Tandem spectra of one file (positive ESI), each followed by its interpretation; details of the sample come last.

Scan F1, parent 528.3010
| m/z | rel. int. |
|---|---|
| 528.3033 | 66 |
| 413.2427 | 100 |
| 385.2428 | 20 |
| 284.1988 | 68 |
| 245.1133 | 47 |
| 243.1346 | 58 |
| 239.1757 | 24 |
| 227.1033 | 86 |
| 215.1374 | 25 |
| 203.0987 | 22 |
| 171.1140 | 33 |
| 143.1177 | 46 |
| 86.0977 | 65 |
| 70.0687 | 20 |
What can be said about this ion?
Likely formula C24H41N5O8 ([M+H]+, ion C24H42N5O8+). RT 627 s.
Peak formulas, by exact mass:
- 86.0977 C5H12N+
- 143.1177 C7H15N2O+
- 171.1140 C8H15N2O2+
- 227.1033 C10H15N2O4+
- 239.1757 C13H23N2O2+
- 243.1346 C11H19N2O4+
- 245.1133 C10H17N2O5+
- 284.1988 C14H26N3O3+
- 413.2427 C19H33N4O6+
- 528.3033 C24H42N5O8+ precursor

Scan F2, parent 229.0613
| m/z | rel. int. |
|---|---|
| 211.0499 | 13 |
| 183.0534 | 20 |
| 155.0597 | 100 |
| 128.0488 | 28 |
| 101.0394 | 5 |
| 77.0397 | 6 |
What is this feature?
Likely formula C12H8N2O3 ([M+H]+, ion C12H9N2O3+). RT 604 s.
Peak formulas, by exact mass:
- 77.0397 C6H5+
- 101.0394 C8H5+
- 128.0488 C9H6N+
- 155.0597 C10H7N2+ (loss of C2H2O3)
- 211.0499 C12H7N2O2+ (loss of H2O)

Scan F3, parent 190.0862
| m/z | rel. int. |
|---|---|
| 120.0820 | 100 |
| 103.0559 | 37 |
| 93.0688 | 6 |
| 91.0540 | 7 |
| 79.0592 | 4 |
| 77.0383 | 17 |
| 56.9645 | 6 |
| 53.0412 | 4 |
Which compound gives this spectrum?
Composition C11H12NO2+; not identified further. RT 595 s.
Peak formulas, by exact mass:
- 77.0383 C6H5+
- 91.0540 C7H7+ (loss of C4H5NO2)
- 120.0820 C8H10N+ (loss of C3H2O2)
Possible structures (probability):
- 4-benzyl-2-methyl-4H-1,3-oxazol-5-one, CC1=NC(Cc2ccccc2)C(=O)O1 as [M+H]+: 49%
- N-acetylphenylalanine, CC(=O)NC(Cc1ccccc1)C(=O)O as [M+H-H2O]+: 20%
- not listed: 31%

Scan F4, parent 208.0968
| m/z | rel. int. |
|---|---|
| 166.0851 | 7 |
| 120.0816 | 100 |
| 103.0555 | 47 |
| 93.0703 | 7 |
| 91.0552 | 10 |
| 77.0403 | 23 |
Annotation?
Level 2: N-acetylphenylalanine | C11H13NO3 | [M+H]+ | c1ccccc1CC(N=C(C)O)C(=O)O. RT 595 s.
Peak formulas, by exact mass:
- 91.0552 C7H7+ benzyl/tropylium
- 93.0703 C7H9+
- 103.0555 C8H7+
- 120.0816 C8H10N+ phenylalanine immonium

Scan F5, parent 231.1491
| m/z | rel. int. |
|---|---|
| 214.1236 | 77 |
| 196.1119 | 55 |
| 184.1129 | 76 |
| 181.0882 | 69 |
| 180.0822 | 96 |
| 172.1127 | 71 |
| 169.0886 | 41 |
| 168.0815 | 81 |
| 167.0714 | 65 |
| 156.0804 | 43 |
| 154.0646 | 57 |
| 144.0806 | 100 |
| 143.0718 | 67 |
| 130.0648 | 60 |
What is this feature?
Likely formula C14H18N2O ([M+H]+, ion C14H19N2O+). RT 599 s.
Peak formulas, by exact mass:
- 130.0648 C9H8N+
- 144.0806 C10H10N+ (loss of C4H9NO)
- 154.0646 C11H8N+ (loss of C3H11NO)
- 156.0804 C11H10N+ (loss of C3H9NO)
- 168.0815 C12H10N+ (loss of C2H9NO)
- 169.0886 C12H11N+•
- 172.1127 C12H14N+ (loss of C2H5NO)
- 181.0882 C13H11N+•
- 184.1129 C13H14N+ (loss of CH5NO)
- 196.1119 C14H14N+ (loss of H2O + NH3)
- 214.1236 C14H16NO+ (loss of NH3)

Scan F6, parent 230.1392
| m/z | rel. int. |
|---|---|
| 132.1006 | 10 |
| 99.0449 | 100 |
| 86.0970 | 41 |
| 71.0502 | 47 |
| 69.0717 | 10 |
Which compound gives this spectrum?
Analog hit: 2-(3-carboxypropanoylamino)-3-methylpentanoic acid | CCC(C)C(NC(=O)CCC(=O)O)C(=O)O | [M+H]+ | delta -1.9793 | +CH2 -O. That gives C11H19NO4 ([M+H]+). Treat the relationship as a lead only. RT 614 s.
Peak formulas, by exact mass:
- 71.0502 C4H7O+
- 86.0970 C5H12N+
- 99.0449 C5H7O2+

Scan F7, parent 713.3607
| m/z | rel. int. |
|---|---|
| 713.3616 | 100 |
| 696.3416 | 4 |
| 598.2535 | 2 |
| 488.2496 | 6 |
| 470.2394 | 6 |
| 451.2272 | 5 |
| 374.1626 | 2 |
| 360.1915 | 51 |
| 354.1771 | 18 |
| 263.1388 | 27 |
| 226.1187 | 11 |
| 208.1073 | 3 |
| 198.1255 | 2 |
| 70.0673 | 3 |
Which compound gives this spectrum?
Likely formula C34H48N8O9 ([M+H]+, ion C34H49N8O9+). RT 601 s.
Peak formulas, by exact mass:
- 226.1187 C10H16N3O3+
- 598.2535 C29H36N5O9+
- 696.3416 C34H46N7O9+ (loss of NH3)
- 713.3616 C34H49N8O9+ precursor

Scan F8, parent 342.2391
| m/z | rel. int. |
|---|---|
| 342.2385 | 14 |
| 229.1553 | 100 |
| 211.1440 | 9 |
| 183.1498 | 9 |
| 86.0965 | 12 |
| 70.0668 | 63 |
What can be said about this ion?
diprotin A, C17H31N3O4, [M+H]+, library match (level 2). SMILES NC(C(=O)N1CCCC1C(=O)NC(C(=O)O)C(C)CC)C(C)CC Regioisomers cannot be ruled out by MS2. RT 601 s.
Peak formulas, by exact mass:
- 86.0965 C5H12N+
- 183.1498 C10H19N2O+
- 211.1440 C11H19N2O2+
- 229.1553 C11H21N2O3+
- 342.2385 C17H32N3O4+ precursor

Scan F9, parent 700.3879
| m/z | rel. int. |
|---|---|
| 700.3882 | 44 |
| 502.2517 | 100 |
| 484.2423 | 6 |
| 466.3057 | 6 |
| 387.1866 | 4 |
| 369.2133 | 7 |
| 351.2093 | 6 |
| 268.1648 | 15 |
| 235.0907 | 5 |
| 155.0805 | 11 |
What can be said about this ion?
Likely formula C31H53N7O11 ([M+H]+, ion C31H54N7O11+). RT 606 s.
Peak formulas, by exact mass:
- 155.0805 C5H9N5O+•
- 484.2423 C21H34N5O8+
- 700.3882 C31H54N7O11+ precursor

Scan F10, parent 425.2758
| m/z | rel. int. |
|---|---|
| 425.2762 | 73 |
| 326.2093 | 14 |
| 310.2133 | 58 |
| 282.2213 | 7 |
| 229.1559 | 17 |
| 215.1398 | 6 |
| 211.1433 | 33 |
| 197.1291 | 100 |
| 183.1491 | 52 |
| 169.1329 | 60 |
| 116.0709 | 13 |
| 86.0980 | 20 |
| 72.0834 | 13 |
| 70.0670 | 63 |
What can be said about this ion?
Likely formula C21H36N4O5 ([M+H]+, ion C21H37N4O5+). RT 628 s.
Peak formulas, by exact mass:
- 116.0709 C5H10NO2+
- 169.1329 C9H17N2O+
- 183.1491 C10H19N2O+
- 197.1291 C10H17N2O2+
- 211.1433 C11H19N2O2+
- 215.1398 C10H19N2O3+
- 229.1559 C11H21N2O3+
- 282.2213 C20H28N+
- 310.2133 C16H28N3O3+
- 326.2093 C16H28N3O4+ (loss of C5H9NO)
- 425.2762 C21H37N4O5+ precursor
Possible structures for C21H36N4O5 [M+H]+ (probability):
- CC(C)CC(N)C(=O)N1CCCC1C(=O)NC(C(=O)N1CCCC1C(=O)O)C(C)C (in silico): 14%
- CCC(C)C(N)C(=O)N1CCCC1C(=O)NC(C(=O)N1CCCC1C(=O)O)C(C)C (in silico): 4%
- not listed: 82%

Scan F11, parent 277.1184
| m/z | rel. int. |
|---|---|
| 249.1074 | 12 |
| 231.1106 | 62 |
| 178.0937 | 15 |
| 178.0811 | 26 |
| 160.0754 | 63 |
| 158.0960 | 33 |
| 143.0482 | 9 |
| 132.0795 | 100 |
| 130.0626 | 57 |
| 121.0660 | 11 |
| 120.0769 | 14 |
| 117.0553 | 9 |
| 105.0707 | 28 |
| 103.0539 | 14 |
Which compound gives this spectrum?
Likely formula C14H16N2O4 ([M+H]+, ion C14H17N2O4+). RT 623 s.
Peak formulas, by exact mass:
- 103.0539 C8H7+
- 105.0707 C8H9+
- 117.0553 C5H9O3+
- 121.0660 C8H9O+
- 158.0960 C11H12N+
- 160.0754 C10H10NO+
Possible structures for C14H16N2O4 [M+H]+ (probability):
- 2-(4-carbamoyl-2-oxopyrrolidin-1-yl)-3-phenylpropanoic acid, NC(=O)C1CC(=O)N(C(Cc2ccccc2)C(=O)O)C1: 17%
- not listed: 83%

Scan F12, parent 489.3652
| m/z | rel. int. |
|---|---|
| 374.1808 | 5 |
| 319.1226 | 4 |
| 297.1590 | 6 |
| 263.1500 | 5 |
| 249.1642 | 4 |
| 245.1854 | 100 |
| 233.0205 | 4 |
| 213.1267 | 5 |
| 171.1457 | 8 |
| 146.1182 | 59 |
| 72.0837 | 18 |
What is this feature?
Composition C24H49N4O6+; not identified further. Class: Carboxylic acids and derivatives. RT 621 s.
Peak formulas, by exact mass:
- 146.1182 C7H16NO2+
- 245.1854 C12H25N2O3+
- 249.1642 C19H21+

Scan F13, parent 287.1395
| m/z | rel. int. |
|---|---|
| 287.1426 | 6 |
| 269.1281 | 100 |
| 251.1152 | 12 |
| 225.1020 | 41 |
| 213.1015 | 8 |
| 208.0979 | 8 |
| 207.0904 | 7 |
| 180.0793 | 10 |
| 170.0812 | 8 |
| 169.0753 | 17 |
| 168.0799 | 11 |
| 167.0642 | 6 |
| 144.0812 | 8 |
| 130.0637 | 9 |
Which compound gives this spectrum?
Likely formula C16H18N2O3 ([M+H]+, ion C16H19N2O3+). RT 614 s.
Peak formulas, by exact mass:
- 144.0812 C10H10N+
- 169.0753 C11H9N2+
- 208.0979 C11H14NO3+ (loss of C5H5N)
- 213.1015 C13H13N2O+ (loss of C3H6O2)
- 225.1020 C14H13N2O+ (loss of C2H6O2)
- 269.1281 C16H17N2O2+ (loss of H2O)
- 287.1426 C16H19N2O3+ precursor

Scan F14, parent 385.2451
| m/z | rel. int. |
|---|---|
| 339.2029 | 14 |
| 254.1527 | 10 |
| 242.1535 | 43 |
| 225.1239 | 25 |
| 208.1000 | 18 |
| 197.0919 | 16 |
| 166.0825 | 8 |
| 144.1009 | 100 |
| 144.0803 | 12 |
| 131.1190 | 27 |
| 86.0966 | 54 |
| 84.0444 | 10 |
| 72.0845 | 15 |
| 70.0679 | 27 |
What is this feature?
Likely formula C18H32N4O5 ([M+H]+, ion C18H33N4O5+). RT 592 s.
Peak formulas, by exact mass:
- 84.0444 C4H6NO+
- 86.0966 C5H12N+
- 131.1190 C6H15N2O+
- 144.0803 C10H10N+
- 166.0825 C4H12N3O4+
- 197.0919 C9H13N2O3+
- 208.1000 C14H12N2+•
- 225.1239 C11H17N2O3+
- 242.1535 C16H20NO+
- 339.2029 C16H27N4O4+ (loss of C2H6O)

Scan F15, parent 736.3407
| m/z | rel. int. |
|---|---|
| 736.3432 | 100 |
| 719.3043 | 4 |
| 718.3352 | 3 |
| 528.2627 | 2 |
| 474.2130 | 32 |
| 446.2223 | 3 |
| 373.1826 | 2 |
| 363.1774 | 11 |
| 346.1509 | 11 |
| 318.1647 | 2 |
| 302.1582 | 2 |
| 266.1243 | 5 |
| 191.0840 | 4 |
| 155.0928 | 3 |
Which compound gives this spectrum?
Likely formula C35H45N9O9 ([M+H]+, ion C35H46N9O9+). RT 603 s.
Peak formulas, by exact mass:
- 155.0928 C6H11N4O+
- 718.3352 C35H44N9O8+ (loss of H2O)
- 736.3432 C35H46N9O9+ precursor

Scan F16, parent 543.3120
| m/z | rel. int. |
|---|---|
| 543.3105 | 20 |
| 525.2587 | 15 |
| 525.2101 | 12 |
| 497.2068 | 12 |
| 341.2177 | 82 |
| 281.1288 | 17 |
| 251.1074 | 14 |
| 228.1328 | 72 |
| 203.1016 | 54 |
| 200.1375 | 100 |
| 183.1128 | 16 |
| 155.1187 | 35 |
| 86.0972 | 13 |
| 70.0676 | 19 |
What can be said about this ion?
Likely formula C24H42N6O8 ([M+H]+, ion C24H43N6O8+). Class: Polypeptides. RT 604 s.
Peak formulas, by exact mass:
- 86.0972 C5H12N+
- 155.1187 C8H15N2O+
- 183.1128 C9H15N2O2+
- 228.1328 C8H16N6O2+•
- 251.1074 C17H15O2+
- 281.1288 C17H17N2O2+
- 543.3105 C24H43N6O8+ precursor

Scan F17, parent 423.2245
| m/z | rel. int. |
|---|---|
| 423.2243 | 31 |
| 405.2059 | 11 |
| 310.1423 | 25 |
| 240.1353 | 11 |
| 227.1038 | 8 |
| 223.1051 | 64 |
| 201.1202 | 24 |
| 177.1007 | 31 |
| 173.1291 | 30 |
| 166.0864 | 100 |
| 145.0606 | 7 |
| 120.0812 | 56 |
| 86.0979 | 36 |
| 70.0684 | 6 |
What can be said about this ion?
Composition C20H31N4O6+; not identified further. Class: Polypeptides. RT 599 s.
Peak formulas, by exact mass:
- 120.0812 C8H10N+
- 145.0606 C5H9N2O3+
- 166.0864 C9H12NO2+
- 173.1291 C8H17N2O2+
- 223.1051 C6H15N4O5+
- 227.1038 C10H15N2O4+
- 240.1353 C11H18N3O3+
- 423.2243 C20H31N4O6+ precursor

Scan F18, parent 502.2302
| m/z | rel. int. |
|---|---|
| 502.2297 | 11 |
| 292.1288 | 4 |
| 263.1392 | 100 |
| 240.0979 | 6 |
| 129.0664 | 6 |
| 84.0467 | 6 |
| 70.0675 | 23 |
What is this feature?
Likely formula C24H31N5O7 ([M+H]+, ion C24H32N5O7+). RT 617 s.
Peak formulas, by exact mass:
- 129.0664 C5H9N2O2+
- 240.0979 C10H14N3O4+
- 263.1392 C14H19N2O3+
- 292.1288 C14H18N3O4+
- 502.2297 C24H32N5O7+ precursor
Possible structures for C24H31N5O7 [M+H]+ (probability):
- NC(=O)CCC(NC(=O)C1CCC(=O)N1)C(=O)N1CCCC1C(=O)NC(Cc1ccccc1)C(=O)O (in silico): 17%
- not listed: 83%

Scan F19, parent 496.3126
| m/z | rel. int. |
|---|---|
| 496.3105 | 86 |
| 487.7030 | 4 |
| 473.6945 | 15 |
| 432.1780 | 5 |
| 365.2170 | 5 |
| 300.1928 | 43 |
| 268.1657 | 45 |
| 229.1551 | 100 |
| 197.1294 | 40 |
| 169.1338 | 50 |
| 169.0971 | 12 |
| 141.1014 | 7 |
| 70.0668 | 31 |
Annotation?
Likely formula C24H41N5O6 ([M+H]+, ion C24H42N5O6+). Class: Polypeptides. RT 626 s.
Peak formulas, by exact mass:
- 169.0971 C8H13N2O2+
- 169.1338 C9H17N2O+
- 197.1294 C10H17N2O2+
- 229.1551 C11H21N2O3+
- 268.1657 C13H22N3O3+
- 300.1928 C14H26N3O4+
- 365.2170 C18H29N4O4+
- 496.3105 C24H42N5O6+ precursor

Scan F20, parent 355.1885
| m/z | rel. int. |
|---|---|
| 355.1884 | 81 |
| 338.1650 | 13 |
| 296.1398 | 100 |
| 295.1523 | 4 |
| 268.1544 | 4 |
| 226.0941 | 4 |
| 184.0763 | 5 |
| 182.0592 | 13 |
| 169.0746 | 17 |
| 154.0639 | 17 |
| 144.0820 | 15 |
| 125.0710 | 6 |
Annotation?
Likely formula C18H22N6O2 ([M+H]+, ion C18H23N6O2+). Class: Indoles and derivatives. RT 629 s.
Peak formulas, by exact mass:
- 125.0710 C6H9N2O+
- 144.0820 C10H10N+
- 184.0763 C12H10NO+
- 296.1398 C17H18N3O2+ (loss of CH5N3)
- 355.1884 C18H23N6O2+ precursor
Possible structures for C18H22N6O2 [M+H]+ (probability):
- NC(N)=NCCCC1NC(=O)C2Cc3c([nH]c4ccccc34)CN2C1=O: 52%
- not listed: 48%

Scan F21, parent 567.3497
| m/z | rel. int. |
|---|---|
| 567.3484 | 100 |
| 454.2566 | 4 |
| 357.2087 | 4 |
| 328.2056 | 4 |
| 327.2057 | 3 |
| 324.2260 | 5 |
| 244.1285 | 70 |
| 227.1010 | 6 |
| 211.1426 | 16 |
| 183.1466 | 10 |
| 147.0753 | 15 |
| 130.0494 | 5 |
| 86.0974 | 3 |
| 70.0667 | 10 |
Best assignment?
Likely formula C27H46N6O7 ([M+H]+, ion C27H47N6O7+). RT 609 s.
Peak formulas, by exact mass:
- 86.0974 C5H12N+
- 130.0494 C5H8NO3+
- 211.1426 C9H17N5O+•
- 324.2260 C12H30N5O5+
- 328.2056 C24H26N+
- 454.2566 C22H36N3O7+
- 567.3484 C27H47N6O7+ precursor
Possible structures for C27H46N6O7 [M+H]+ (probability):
- CCC(C)C(NC(=O)C1CCCN1)C(=O)NC(CC(C)C)C(=O)N1CCCC1C(=O)NC(CCC(N)=O)C(=O)O (in silico): 9%
- CC(C)CC(N)C(=O)N1CCCC1C(=O)NC(CC(C)C)C(=O)N1CCCC1C(=O)NC(CCC(N)=O)C(=O)O (in silico): 3%
- not listed: 88%

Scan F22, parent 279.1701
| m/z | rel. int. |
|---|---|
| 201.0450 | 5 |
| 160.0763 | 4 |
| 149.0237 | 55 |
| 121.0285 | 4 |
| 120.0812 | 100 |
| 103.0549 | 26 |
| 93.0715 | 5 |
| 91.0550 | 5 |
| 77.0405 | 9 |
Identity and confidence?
Likely formula C15H22N2O3 ([M+H]+, ion C15H23N2O3+). RT 613 s.
Peak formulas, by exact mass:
- 91.0550 C7H7+
- 103.0549 C8H7+
- 120.0812 C8H10N+
- 121.0285 C7H5O2+
- 149.0237 C8H5O3+
- 160.0763 C10H10NO+
Possible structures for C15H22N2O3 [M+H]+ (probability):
- H-Leu-Phe-OH, CC(C)CC(N)C(=O)NC(Cc1ccccc1)C(=O)O: 5%
- H-Phe-Leu-OH, CC(C)CC(NC(=O)C(N)Cc1ccccc1)C(=O)O: 5%
- not listed: 90%

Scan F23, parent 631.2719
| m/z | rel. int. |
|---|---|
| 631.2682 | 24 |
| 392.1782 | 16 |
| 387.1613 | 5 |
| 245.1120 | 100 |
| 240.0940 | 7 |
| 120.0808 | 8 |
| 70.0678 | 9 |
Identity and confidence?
Likely formula C29H38N6O10 ([M+H]+, ion C29H39N6O10+). RT 599 s.
Peak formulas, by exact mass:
- 120.0808 C8H10N+
- 240.0940 C5H14N5O6+
- 245.1120 C8H15N5O4+•
- 631.2682 C29H39N6O10+ precursor
Possible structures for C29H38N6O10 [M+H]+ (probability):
- NC(=O)CCC(NC(=O)C1CCC(=O)N1)C(=O)NC(Cc1ccccc1)C(=O)N1CCCC1C(=O)NC(CCC(=O)O)C(=O)O (in silico): 21%
- not listed: 79%

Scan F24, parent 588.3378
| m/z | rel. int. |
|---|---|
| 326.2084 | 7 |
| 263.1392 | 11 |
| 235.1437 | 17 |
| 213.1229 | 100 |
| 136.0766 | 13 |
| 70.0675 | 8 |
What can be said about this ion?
Likely formula C30H45N5O7 ([M+H]+, ion C30H46N5O7+). Class: Polypeptides. RT 627 s.
Peak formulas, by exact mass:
- 136.0766 C8H10NO+
- 263.1392 C14H19N2O3+
- 326.2084 C16H28N3O4+
Possible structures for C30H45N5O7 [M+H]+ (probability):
- CCC(C)C(NC(=O)C(NC(=O)C(N)Cc1ccc(O)cc1)C(C)C)C(=O)N1CCCC1C(=O)N1CCCC1C(=O)O (in silico): 14%
- CC(C)CC(NC(=O)C(NC(=O)C(N)Cc1ccc(O)cc1)C(C)C)C(=O)N1CCCC1C(=O)N1CCCC1C(=O)O (in silico): 7%
- not listed: 79%

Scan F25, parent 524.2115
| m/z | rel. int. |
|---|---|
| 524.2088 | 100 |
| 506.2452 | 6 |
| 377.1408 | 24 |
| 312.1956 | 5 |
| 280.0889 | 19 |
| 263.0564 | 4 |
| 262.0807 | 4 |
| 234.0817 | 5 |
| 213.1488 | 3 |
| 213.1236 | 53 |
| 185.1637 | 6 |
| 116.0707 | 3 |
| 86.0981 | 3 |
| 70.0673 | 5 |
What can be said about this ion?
Likely formula C24H31N5O7 ([M+Na]+, ion C24H31N5NaO7+). RT 624 s.
Peak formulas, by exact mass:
- 116.0707 C5H10NO2+
- 213.1236 C10H17N2O3+
- 213.1488 C12H21O3+
- 524.2088 C24H31N5NaO7+ precursor
Possible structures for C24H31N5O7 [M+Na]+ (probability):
- NC(=O)CCC(NC(=O)C1CCC(=O)N1)C(=O)N1CCCC1C(=O)NC(Cc1ccccc1)C(=O)O (in silico): 11%
- not listed: 89%

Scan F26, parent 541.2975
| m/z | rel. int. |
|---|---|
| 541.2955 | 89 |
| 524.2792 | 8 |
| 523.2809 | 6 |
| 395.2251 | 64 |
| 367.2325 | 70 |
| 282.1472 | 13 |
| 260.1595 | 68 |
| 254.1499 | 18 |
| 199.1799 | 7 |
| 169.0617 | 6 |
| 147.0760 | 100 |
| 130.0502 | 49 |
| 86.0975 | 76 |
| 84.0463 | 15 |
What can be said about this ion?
Composition C24H41N6O8+; not identified further. RT 597 s.
Peak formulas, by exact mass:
- 86.0975 C5H12N+
- 130.0502 C5H8NO3+
- 147.0760 C5H11N2O3+
- 169.0617 C7H9N2O3+
- 254.1499 C12H20N3O3+
- 395.2251 C14H31N6O7+
- 541.2955 C24H41N6O8+ precursor

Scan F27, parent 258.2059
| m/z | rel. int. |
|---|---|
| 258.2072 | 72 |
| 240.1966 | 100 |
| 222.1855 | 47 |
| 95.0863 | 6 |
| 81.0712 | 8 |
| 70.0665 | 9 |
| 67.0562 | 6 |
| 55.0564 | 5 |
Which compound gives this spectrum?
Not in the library, but it fragments like swainsonine (OC1CN2CCCC(O)C2C1O) offset by +84.0939 = +C6H12. Ion C14H28NO3+, neutral C14H27NO3. Treat the relationship as a lead only. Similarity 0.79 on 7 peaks. RT 598 s.
Peak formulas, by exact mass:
- 70.0665 C4H8N+
- 81.0712 C6H9+
- 222.1855 C14H24NO+ (loss of 2 H2O)
- 240.1966 C14H26NO2+ (loss of H2O)
- 258.2072 C14H28NO3+ precursor

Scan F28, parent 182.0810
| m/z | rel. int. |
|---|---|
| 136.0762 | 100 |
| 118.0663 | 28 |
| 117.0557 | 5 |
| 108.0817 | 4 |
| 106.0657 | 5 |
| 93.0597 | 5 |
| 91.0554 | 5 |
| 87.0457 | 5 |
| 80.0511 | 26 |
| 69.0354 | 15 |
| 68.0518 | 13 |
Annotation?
Likely formula C9H11NO3 ([M+H]+, ion C9H12NO3+). RT 611 s.
Peak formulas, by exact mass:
- 91.0554 C7H7+ (loss of C2H5NO3)
- 106.0657 C7H8N+ (loss of C2H4O3)
- 108.0817 C7H10N+ (loss of C2H2O3)
- 117.0557 C5H9O3+ (loss of C4H3N)
- 118.0663 C8H8N+ (loss of CH2O2 + H2O)
- 136.0762 C8H10NO+ (loss of CH2O2)
Possible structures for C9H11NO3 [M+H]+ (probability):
- 4-(2-Formyl-1H-pyrrol-1-yl)butanoic acid, O=Cc1cccn1CCCC(=O)O: 8%
- 4-(3-formylpyrrol-1-yl)butanoic acid, O=Cc1ccn(CCCC(=O)O)c1: 3%
- not listed: 89%

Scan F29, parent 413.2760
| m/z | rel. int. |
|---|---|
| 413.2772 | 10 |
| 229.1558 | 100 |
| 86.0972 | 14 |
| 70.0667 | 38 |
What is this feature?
Likely formula C20H36N4O5 ([M+H]+, ion C20H37N4O5+). RT 616 s.
Peak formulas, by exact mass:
- 86.0972 C5H12N+
- 229.1558 C11H21N2O3+
- 413.2772 C20H37N4O5+ precursor

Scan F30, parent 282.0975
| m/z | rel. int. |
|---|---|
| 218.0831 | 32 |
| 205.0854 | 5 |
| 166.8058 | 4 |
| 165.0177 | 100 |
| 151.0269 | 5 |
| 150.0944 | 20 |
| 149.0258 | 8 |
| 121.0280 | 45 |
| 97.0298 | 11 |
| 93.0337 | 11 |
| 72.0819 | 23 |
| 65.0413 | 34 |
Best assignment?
Likely formula C13H15NO6 ([M+H]+, ion C13H16NO6+). RT 600 s.
Peak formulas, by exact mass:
- 72.0819 C4H10N+
- 93.0337 C6H5O+
- 97.0298 C5H5O2+
- 121.0280 C7H5O2+
- 165.0177 C8H5O4+
- 205.0854 C12H13O3+ (loss of CH3NO3)
- 218.0831 C12H12NO3+ (loss of CH2O2 + H2O)

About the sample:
Source given for the study: vinegar
Mass spectrometer: Agilent 5977B,  TripleTOF5600
Material: commercial vinegar
Study: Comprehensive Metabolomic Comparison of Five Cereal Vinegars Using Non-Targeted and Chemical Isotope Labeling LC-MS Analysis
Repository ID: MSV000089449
